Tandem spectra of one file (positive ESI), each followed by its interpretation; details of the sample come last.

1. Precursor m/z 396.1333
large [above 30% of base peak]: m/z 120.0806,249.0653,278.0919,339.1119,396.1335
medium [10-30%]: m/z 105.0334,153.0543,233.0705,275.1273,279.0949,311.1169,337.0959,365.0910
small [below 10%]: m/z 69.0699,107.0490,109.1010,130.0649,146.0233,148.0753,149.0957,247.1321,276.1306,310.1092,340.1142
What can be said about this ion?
C24H17N3O3, [M+H]+: 6'-methyl-3-phenylspiro[oxirane-2,7'-quinazolino[3,2-a][1,4]benzodiazepine]-5',13'-dione or an isomer (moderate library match). CN1C(=O)c2ccccc2-n2c(nc3ccccc3c2=O)C12OC2c1ccccc1. Class: Pyrimidodiazepines. Observed at 6.4 min.
Peak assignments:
- m/z 105.0334 C7H5O+
- m/z 107.0490 C7H7O+
- m/z 120.0806 C8H10N+
- m/z 148.0753 C9H10NO+
- m/z 233.0705 C15H9N2O+
- m/z 249.0653 C15H9N2O2+
- m/z 278.0919 C16H12N3O2+
- m/z 311.1169 C21H15N2O+
- m/z 337.0959 C22H13N2O2+
- m/z 339.1119 C22H15N2O2+
- m/z 365.0910 C23H13N2O3+
- m/z 396.1335 C24H18N3O3+ (precursor)

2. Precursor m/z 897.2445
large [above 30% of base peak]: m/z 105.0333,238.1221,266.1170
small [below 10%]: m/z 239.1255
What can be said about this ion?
Unknown. Observed at 6.3 min.

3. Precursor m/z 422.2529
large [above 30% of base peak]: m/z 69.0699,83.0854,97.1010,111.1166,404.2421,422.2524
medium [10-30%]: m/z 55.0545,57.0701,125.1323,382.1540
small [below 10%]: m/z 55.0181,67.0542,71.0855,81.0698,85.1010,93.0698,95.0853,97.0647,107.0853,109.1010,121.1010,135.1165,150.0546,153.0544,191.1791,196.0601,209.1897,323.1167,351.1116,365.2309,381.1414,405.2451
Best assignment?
Tentative composition C23H36NO6+. Estimated probability 0.82. Observed at 6.5 min.
Peak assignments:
- m/z 55.0181 C3H3O+
- m/z 55.0545 C4H7+
- m/z 57.0701 C4H9+
- m/z 67.0542 C5H7+
- m/z 69.0699 C5H9+
- m/z 71.0855 C5H11+
- m/z 81.0698 C6H9+
- m/z 83.0854 C6H11+
- m/z 85.1010 C6H13+
- m/z 93.0698 C7H9+
- m/z 95.0853 C7H11+
- m/z 97.0647 C6H9O+
- m/z 97.1010 C7H13+
- m/z 107.0853 C8H11+
- m/z 109.1010 C8H13+
- m/z 111.1166 C8H15+
- m/z 121.1010 C9H13+
- m/z 125.1323 C9H17+
- m/z 135.1165 C10H15+
- m/z 150.0546 C8H8NO2+
- m/z 153.0544 C8H9O3+
- m/z 191.1791 C14H23+
- m/z 196.0601 C9H10NO4+
- m/z 209.1897 C14H25O+
- m/z 365.2309 C21H33O5+
- m/z 404.2421 C23H34NO5+
- m/z 422.2524 C23H36NO6+ (precursor)

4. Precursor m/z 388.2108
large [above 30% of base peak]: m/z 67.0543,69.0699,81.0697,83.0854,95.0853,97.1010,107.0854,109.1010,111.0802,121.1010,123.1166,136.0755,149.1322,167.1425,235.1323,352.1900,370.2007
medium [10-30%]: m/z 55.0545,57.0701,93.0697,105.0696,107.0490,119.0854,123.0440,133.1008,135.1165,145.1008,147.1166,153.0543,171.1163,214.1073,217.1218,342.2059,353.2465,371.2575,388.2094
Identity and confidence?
Composition C22H30NO5+; not identified further. Estimated probability 0.99. Observed at 6.4 min.
Peak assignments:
- m/z 55.0545 C4H7+
- m/z 57.0701 C4H9+
- m/z 67.0543 C5H7+
- m/z 69.0699 C5H9+
- m/z 81.0697 C6H9+
- m/z 83.0854 C6H11+
- m/z 93.0697 C7H9+
- m/z 95.0853 C7H11+
- m/z 97.1010 C7H13+
- m/z 105.0696 C8H9+
- m/z 107.0490 C7H7O+
- m/z 107.0854 C8H11+
- m/z 109.1010 C8H13+
- m/z 111.0802 C7H11O+
- m/z 119.0854 C9H11+
- m/z 121.1010 C9H13+
- m/z 123.0440 C7H7O2+
- m/z 123.1166 C9H15+
- m/z 133.1008 C10H13+
- m/z 135.1165 C10H15+
- m/z 136.0755 C8H10NO+
- m/z 145.1008 C11H13+
- m/z 147.1166 C11H15+
- m/z 149.1322 C11H17+
- m/z 153.0543 C8H9O3+
- m/z 167.1425 C11H19O+
- m/z 171.1163 C13H15+
- m/z 214.1073 C10H16NO4+
- m/z 217.1218 C14H17O2+
- m/z 235.1323 C14H19O3+
- m/z 342.2059 C21H28NO3+
- m/z 352.1900 C22H26NO3+
- m/z 370.2007 C22H28NO4+
- m/z 388.2094 C22H30NO5+ (precursor)

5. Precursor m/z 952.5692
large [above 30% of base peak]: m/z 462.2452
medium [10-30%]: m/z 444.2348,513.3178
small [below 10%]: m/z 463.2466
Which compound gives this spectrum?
No confident match or formula. Observed at 6.5 min.

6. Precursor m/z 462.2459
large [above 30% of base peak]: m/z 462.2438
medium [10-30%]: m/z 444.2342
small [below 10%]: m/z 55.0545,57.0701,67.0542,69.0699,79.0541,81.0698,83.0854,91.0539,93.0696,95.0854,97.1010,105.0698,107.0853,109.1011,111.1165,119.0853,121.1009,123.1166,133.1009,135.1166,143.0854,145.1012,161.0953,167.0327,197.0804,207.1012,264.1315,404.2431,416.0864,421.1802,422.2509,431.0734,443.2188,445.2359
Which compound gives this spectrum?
Ion C23H37NNaO7+, likely [M+Na]+ of C23H37NO7; structure open. Estimated probability 0.93. Observed at 6.5 min.
Peak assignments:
- m/z 55.0545 C4H7+
- m/z 57.0701 C4H9+
- m/z 67.0542 C5H7+
- m/z 69.0699 C5H9+
- m/z 79.0541 C6H7+
- m/z 81.0698 C6H9+
- m/z 83.0854 C6H11+
- m/z 91.0539 C7H7+
- m/z 93.0696 C7H9+
- m/z 95.0854 C7H11+
- m/z 97.1010 C7H13+
- m/z 105.0698 C8H9+
- m/z 107.0853 C8H11+
- m/z 109.1011 C8H13+
- m/z 111.1165 C8H15+
- m/z 119.0853 C9H11+
- m/z 121.1009 C9H13+
- m/z 123.1166 C9H15+
- m/z 133.1009 C10H13+
- m/z 135.1166 C10H15+
- m/z 143.0854 C11H11+
- m/z 145.1012 C11H13+
- m/z 161.0953 C11H13O+
- m/z 167.0327 C8H7O4+
- m/z 197.0804 C10H13O4+
- m/z 207.1012 C12H15O3+
- m/z 404.2431 C23H34NO5+
- m/z 444.2342 C23H35NNaO6+
- m/z 462.2438 C23H37NNaO7+ (precursor)

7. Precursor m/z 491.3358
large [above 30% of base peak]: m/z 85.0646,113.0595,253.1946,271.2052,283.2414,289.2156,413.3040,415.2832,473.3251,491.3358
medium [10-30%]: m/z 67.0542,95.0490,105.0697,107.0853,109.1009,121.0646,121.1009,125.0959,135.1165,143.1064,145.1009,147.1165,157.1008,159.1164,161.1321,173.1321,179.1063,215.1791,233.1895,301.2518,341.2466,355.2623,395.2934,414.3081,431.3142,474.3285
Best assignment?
Composition C29H47O6+; not identified further. Estimated probability 1.00. Observed at 6.4 min.
Peak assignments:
- m/z 67.0542 C5H7+
- m/z 85.0646 C5H9O+
- m/z 95.0490 C6H7O+
- m/z 105.0697 C8H9+
- m/z 107.0853 C8H11+
- m/z 109.1009 C8H13+
- m/z 113.0595 C6H9O2+
- m/z 121.0646 C8H9O+
- m/z 121.1009 C9H13+
- m/z 125.0959 C8H13O+
- m/z 135.1165 C10H15+
- m/z 143.1064 C8H15O2+
- m/z 145.1009 C11H13+
- m/z 147.1165 C11H15+
- m/z 157.1008 C12H13+
- m/z 159.1164 C12H15+
- m/z 161.1321 C12H17+
- m/z 173.1321 C13H17+
- m/z 179.1063 C11H15O2+
- m/z 215.1791 C16H23+
- m/z 233.1895 C16H25O+
- m/z 253.1946 C19H25+
- m/z 271.2052 C19H27O+
- m/z 283.2414 C21H31+
- m/z 289.2156 C19H29O2+
- m/z 301.2518 C21H33O+
- m/z 341.2466 C23H33O2+
- m/z 355.2623 C24H35O2+
- m/z 395.2934 C27H39O2+
- m/z 413.3040 C27H41O3+
- m/z 415.2832 C26H39O4+
- m/z 431.3142 C27H43O4+
- m/z 473.3251 C29H45O5+
- m/z 491.3358 C29H47O6+ (precursor)

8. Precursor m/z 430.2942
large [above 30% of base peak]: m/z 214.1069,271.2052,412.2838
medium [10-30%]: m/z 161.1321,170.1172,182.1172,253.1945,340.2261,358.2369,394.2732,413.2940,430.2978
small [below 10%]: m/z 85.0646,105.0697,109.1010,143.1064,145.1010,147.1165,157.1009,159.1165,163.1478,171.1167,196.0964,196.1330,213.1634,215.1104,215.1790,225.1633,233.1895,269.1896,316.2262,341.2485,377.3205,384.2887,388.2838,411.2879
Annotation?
[M+H]+ of C26H39NO4; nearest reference CCC(C)c1c(O)c(C(=O)C2C3C(C)CC(C)CC3C=CC2C2(C)OC2C)c(O)n1C, or a close isomer. Observed at 6.5 min.
Peak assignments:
- m/z 105.0697 C8H9+
- m/z 109.1010 C8H13+
- m/z 145.1010 C11H13+
- m/z 147.1165 C11H15+
- m/z 159.1165 C12H15+
- m/z 161.1321 C12H17+
- m/z 163.1478 C12H19+
- m/z 170.1172 C9H16NO2+
- m/z 171.1167 C13H15+
- m/z 182.1172 C10H16NO2+
- m/z 196.0964 C10H14NO3+
- m/z 196.1330 C11H18NO2+
- m/z 213.1634 C16H21+
- m/z 214.1069 C10H16NO4+
- m/z 215.1790 C16H23+
- m/z 225.1633 C17H21+
- m/z 316.2262 C20H30NO2+
- m/z 340.2261 C22H30NO2+
- m/z 358.2369 C22H32NO3+
- m/z 384.2887 C25H38NO2+
- m/z 388.2838 C24H38NO3+
- m/z 394.2732 C26H36NO2+
- m/z 412.2838 C26H38NO3+
- m/z 430.2978 C26H40NO4+ (precursor)

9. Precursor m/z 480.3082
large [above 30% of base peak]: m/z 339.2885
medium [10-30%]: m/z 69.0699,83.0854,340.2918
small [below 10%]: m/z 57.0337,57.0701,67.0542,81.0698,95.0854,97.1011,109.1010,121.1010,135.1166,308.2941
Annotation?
Lipid: LPE 18:1 (C23H46NO7P, [M+H]+). Observed at 6.4 min.
Peak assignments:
- m/z 57.0337 C3H5O+
- m/z 57.0701 C4H9+
- m/z 67.0542 C5H7+
- m/z 69.0699 C5H9+
- m/z 81.0698 C6H9+
- m/z 83.0854 C6H11+
- m/z 95.0854 C7H11+
- m/z 97.1011 C7H13+
- m/z 109.1010 C8H13+
- m/z 121.1010 C9H13+
- m/z 135.1166 C10H15+
- m/z 308.2941 C20H38NO+
- m/z 339.2885 C21H39O3+

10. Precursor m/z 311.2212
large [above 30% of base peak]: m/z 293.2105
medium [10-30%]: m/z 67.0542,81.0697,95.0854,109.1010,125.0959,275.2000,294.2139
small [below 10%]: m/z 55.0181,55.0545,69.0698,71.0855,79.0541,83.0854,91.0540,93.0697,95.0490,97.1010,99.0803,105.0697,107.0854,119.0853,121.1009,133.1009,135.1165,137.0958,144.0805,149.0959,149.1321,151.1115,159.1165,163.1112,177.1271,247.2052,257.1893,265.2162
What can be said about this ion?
Composition C18H31O4+; not identified further. Estimated probability 1.00. Observed at 6.4 min.
Peak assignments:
- m/z 55.0181 C3H3O+
- m/z 55.0545 C4H7+
- m/z 67.0542 C5H7+
- m/z 69.0698 C5H9+
- m/z 71.0855 C5H11+
- m/z 79.0541 C6H7+
- m/z 81.0697 C6H9+
- m/z 83.0854 C6H11+
- m/z 91.0540 C7H7+
- m/z 93.0697 C7H9+
- m/z 95.0490 C6H7O+
- m/z 95.0854 C7H11+
- m/z 97.1010 C7H13+
- m/z 99.0803 C6H11O+
- m/z 105.0697 C8H9+
- m/z 107.0854 C8H11+
- m/z 109.1010 C8H13+
- m/z 119.0853 C9H11+
- m/z 121.1009 C9H13+
- m/z 125.0959 C8H13O+
- m/z 133.1009 C10H13+
- m/z 135.1165 C10H15+
- m/z 137.0958 C9H13O+
- m/z 149.0959 C10H13O+
- m/z 149.1321 C11H17+
- m/z 151.1115 C10H15O+
- m/z 159.1165 C12H15+
- m/z 163.1112 C11H15O+
- m/z 177.1271 C12H17O+
- m/z 247.2052 C17H27O+
- m/z 257.1893 C18H25O+
- m/z 265.2162 C17H29O2+
- m/z 275.2000 C18H27O2+
- m/z 293.2105 C18H29O3+

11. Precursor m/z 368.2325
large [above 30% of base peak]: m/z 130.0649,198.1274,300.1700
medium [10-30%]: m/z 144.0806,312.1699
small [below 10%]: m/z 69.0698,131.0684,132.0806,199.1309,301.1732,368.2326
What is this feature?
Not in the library, but it fragments like Tryprostatin B (CC(C)=CCc1[nH]c2ccccc2c1CC1NC(=O)C2CCCN2C1=O) offset by +16.0313 = +CH4. 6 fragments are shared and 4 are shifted. Formula C22H29N3O2, [M+H]+. Treat the relationship as a lead only. Observed at 6.3 min.
Peak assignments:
- m/z 69.0698 C5H9+
- m/z 130.0649 C9H8N+
- m/z 198.1274 C14H16N+
- m/z 300.1700 C17H22N3O2+
- m/z 312.1699 C18H22N3O2+
- m/z 368.2326 C22H30N3O2+ (precursor)

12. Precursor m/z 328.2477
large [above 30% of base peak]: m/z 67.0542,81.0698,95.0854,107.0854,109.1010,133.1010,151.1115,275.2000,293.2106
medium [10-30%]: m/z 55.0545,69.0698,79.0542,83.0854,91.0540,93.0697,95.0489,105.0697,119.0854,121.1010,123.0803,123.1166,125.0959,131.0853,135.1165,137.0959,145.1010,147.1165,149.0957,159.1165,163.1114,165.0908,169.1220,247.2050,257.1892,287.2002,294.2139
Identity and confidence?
Composition C18H34NO4+; not identified further. Estimated probability 1.00. Observed at 6.3 min.
Peak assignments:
- m/z 55.0545 C4H7+
- m/z 67.0542 C5H7+
- m/z 69.0698 C5H9+
- m/z 79.0542 C6H7+
- m/z 81.0698 C6H9+
- m/z 83.0854 C6H11+
- m/z 91.0540 C7H7+
- m/z 93.0697 C7H9+
- m/z 95.0489 C6H7O+
- m/z 95.0854 C7H11+
- m/z 105.0697 C8H9+
- m/z 107.0854 C8H11+
- m/z 109.1010 C8H13+
- m/z 119.0854 C9H11+
- m/z 121.1010 C9H13+
- m/z 123.0803 C8H11O+
- m/z 123.1166 C9H15+
- m/z 125.0959 C8H13O+
- m/z 131.0853 C10H11+
- m/z 133.1010 C10H13+
- m/z 135.1165 C10H15+
- m/z 137.0959 C9H13O+
- m/z 145.1010 C11H13+
- m/z 147.1165 C11H15+
- m/z 149.0957 C10H13O+
- m/z 151.1115 C10H15O+
- m/z 159.1165 C12H15+
- m/z 163.1114 C11H15O+
- m/z 165.0908 C10H13O2+
- m/z 169.1220 C10H17O2+
- m/z 247.2050 C17H27O+
- m/z 257.1892 C18H25O+
- m/z 275.2000 C18H27O2+
- m/z 293.2106 C18H29O3+

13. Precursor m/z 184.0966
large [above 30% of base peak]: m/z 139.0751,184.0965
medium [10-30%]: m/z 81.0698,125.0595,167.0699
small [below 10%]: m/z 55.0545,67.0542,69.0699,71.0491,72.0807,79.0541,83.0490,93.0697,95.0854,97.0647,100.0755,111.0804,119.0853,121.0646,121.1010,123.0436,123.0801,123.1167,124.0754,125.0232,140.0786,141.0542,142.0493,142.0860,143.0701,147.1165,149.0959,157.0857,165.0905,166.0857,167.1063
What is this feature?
Composition C9H14NO3+; not identified further. Estimated probability 1.00. Observed at 6.4 min.
Peak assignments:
- m/z 55.0545 C4H7+
- m/z 67.0542 C5H7+
- m/z 69.0699 C5H9+
- m/z 71.0491 C4H7O+
- m/z 72.0807 C4H10N+
- m/z 79.0541 C6H7+
- m/z 81.0698 C6H9+
- m/z 83.0490 C5H7O+
- m/z 93.0697 C7H9+
- m/z 95.0854 C7H11+
- m/z 97.0647 C6H9O+
- m/z 100.0755 C5H10NO+
- m/z 111.0804 C7H11O+
- m/z 121.0646 C8H9O+
- m/z 123.0436 C7H7O2+
- m/z 123.0801 C8H11O+
- m/z 124.0754 C7H10NO+
- m/z 125.0232 C6H5O3+
- m/z 125.0595 C7H9O2+
- m/z 139.0751 C8H11O2+
- m/z 141.0542 C7H9O3+
- m/z 142.0493 C6H8NO3+
- m/z 142.0860 C7H12NO2+
- m/z 143.0701 C7H11O3+
- m/z 157.0857 C8H13O3+
- m/z 166.0857 C9H12NO2+
- m/z 167.0699 C9H11O3+
- m/z 184.0965 C9H14NO3+ (precursor)

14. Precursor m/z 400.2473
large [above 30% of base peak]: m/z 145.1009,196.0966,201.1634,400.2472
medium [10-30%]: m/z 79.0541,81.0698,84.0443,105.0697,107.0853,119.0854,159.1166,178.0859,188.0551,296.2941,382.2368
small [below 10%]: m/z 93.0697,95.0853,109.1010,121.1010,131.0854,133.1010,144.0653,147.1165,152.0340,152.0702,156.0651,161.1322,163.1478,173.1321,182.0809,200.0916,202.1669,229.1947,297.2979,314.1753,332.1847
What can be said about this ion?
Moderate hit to Altersetin, O=C1C(=C(O)C2(C)C(C=CC=CC)C=CC3CC(C)CCC32)C(O)=NC1C(C)O; C24H33NO4 as [M+H]+. The formula is firmer than the structure. The isomer CC=CC=CC1C=CC2CC(C)CCC2C1(C)C(=O)c1c(O)[nH]c(C(C)O)c1O fits about as well. Compound class: Pyrrolines. Observed at 6.5 min.
Peak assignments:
- m/z 79.0541 C6H7+
- m/z 81.0698 C6H9+
- m/z 84.0443 C4H6NO+
- m/z 93.0697 C7H9+
- m/z 95.0853 C7H11+
- m/z 105.0697 C8H9+
- m/z 107.0853 C8H11+
- m/z 109.1010 C8H13+
- m/z 119.0854 C9H11+
- m/z 121.1010 C9H13+
- m/z 131.0854 C10H11+
- m/z 133.1010 C10H13+
- m/z 145.1009 C11H13+
- m/z 147.1165 C11H15+
- m/z 152.0340 C7H6NO3+
- m/z 152.0702 C8H10NO2+
- m/z 156.0651 C7H10NO3+
- m/z 159.1166 C12H15+
- m/z 161.1322 C12H17+
- m/z 163.1478 C12H19+
- m/z 173.1321 C13H17+
- m/z 178.0859 C10H12NO2+
- m/z 182.0809 C9H12NO3+
- m/z 196.0966 C10H14NO3+
- m/z 201.1634 C15H21+
- m/z 314.1753 C19H24NO3+
- m/z 332.1847 C19H26NO4+
- m/z 382.2368 C24H32NO3+
- m/z 400.2472 C24H34NO4+ (precursor)

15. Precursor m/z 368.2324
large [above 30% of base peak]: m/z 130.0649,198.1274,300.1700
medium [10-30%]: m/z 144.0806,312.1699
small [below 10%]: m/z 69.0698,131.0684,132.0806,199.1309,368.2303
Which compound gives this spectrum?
Level 3: related to the [M+H]+ ion of Tryprostatin B, CC(C)=CCc1[nH]c2ccccc2c1CC1NC(=O)C2CCCN2C1=O, with +CH4 (+16.0313 Da). 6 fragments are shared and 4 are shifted. Ion C22H30N3O2+, neutral C22H29N3O2. The formula is firmer than the structure. Observed at 6.5 min.
Peak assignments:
- m/z 69.0698 C5H9+
- m/z 130.0649 C9H8N+
- m/z 198.1274 C14H16N+
- m/z 300.1700 C17H22N3O2+
- m/z 312.1699 C18H22N3O2+
- m/z 368.2303 C22H30N3O2+ (precursor)

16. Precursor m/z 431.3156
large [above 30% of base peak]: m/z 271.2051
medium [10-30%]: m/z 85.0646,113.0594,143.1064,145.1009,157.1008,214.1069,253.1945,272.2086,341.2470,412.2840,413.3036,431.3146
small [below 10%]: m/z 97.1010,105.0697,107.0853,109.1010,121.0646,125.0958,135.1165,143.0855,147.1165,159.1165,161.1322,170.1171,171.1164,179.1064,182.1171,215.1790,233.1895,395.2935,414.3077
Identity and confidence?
Ion C27H43O4+, likely [M+H]+ of C27H42O4; structure open. Likely class: Steroids and steroid derivatives. Estimated probability 0.95. Observed at 6.5 min.
Peak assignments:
- m/z 85.0646 C5H9O+
- m/z 97.1010 C7H13+
- m/z 105.0697 C8H9+
- m/z 107.0853 C8H11+
- m/z 109.1010 C8H13+
- m/z 113.0594 C6H9O2+
- m/z 121.0646 C8H9O+
- m/z 125.0958 C8H13O+
- m/z 135.1165 C10H15+
- m/z 143.0855 C11H11+
- m/z 143.1064 C8H15O2+
- m/z 145.1009 C11H13+
- m/z 147.1165 C11H15+
- m/z 157.1008 C12H13+
- m/z 159.1165 C12H15+
- m/z 161.1322 C12H17+
- m/z 171.1164 C13H15+
- m/z 179.1064 C11H15O2+
- m/z 215.1790 C16H23+
- m/z 233.1895 C16H25O+
- m/z 253.1945 C19H25+
- m/z 271.2051 C19H27O+
- m/z 341.2470 C23H33O2+
- m/z 395.2935 C27H39O2+
- m/z 413.3036 C27H41O3+
- m/z 431.3146 C27H43O4+ (precursor)

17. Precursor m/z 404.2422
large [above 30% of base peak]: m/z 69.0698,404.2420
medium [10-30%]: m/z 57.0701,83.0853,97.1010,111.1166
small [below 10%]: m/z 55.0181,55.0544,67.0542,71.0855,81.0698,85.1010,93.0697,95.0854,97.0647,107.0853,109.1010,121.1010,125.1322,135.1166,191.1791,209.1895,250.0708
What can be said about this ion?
Tentative composition C23H34NO5+. Estimated probability 0.76. Observed at 6.4 min.
Peak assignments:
- m/z 55.0181 C3H3O+
- m/z 55.0544 C4H7+
- m/z 57.0701 C4H9+
- m/z 67.0542 C5H7+
- m/z 69.0698 C5H9+
- m/z 71.0855 C5H11+
- m/z 81.0698 C6H9+
- m/z 83.0853 C6H11+
- m/z 85.1010 C6H13+
- m/z 93.0697 C7H9+
- m/z 95.0854 C7H11+
- m/z 97.0647 C6H9O+
- m/z 97.1010 C7H13+
- m/z 107.0853 C8H11+
- m/z 109.1010 C8H13+
- m/z 111.1166 C8H15+
- m/z 121.1010 C9H13+
- m/z 125.1322 C9H17+
- m/z 135.1166 C10H15+
- m/z 191.1791 C14H23+
- m/z 209.1895 C14H25O+
- m/z 250.0708 C12H12NO5+
- m/z 404.2420 C23H34NO5+ (precursor)

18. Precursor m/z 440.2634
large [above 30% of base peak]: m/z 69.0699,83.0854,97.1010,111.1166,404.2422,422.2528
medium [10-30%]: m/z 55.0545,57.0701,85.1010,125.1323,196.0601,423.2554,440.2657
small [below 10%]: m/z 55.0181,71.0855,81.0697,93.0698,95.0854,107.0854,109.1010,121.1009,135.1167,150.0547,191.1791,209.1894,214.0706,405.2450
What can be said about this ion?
Composition C23H38NO7+; not identified further. Estimated probability 0.93. Observed at 6.4 min.
Peak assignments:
- m/z 55.0181 C3H3O+
- m/z 55.0545 C4H7+
- m/z 57.0701 C4H9+
- m/z 69.0699 C5H9+
- m/z 71.0855 C5H11+
- m/z 81.0697 C6H9+
- m/z 83.0854 C6H11+
- m/z 85.1010 C6H13+
- m/z 93.0698 C7H9+
- m/z 95.0854 C7H11+
- m/z 97.1010 C7H13+
- m/z 107.0854 C8H11+
- m/z 109.1010 C8H13+
- m/z 111.1166 C8H15+
- m/z 121.1009 C9H13+
- m/z 125.1323 C9H17+
- m/z 135.1167 C10H15+
- m/z 150.0547 C8H8NO2+
- m/z 191.1791 C14H23+
- m/z 196.0601 C9H10NO4+
- m/z 209.1894 C14H25O+
- m/z 214.0706 C9H12NO5+
- m/z 404.2422 C23H34NO5+
- m/z 422.2528 C23H36NO6+
- m/z 440.2657 C23H38NO7+ (precursor)

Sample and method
Species named by the depositors: Alternaria
Mass spectrometer: Q Exactive
Study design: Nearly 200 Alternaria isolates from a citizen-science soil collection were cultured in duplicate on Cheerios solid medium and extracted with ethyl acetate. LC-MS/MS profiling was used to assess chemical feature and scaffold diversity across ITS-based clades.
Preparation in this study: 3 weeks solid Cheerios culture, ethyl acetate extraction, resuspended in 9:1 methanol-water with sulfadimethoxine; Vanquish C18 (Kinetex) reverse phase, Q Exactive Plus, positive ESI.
Material: fungal culture extract
Method: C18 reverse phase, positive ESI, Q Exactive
Extract: ethyl acetate
Time: 3 weeks
Study: Chemical and Genetic Fungal Diversity
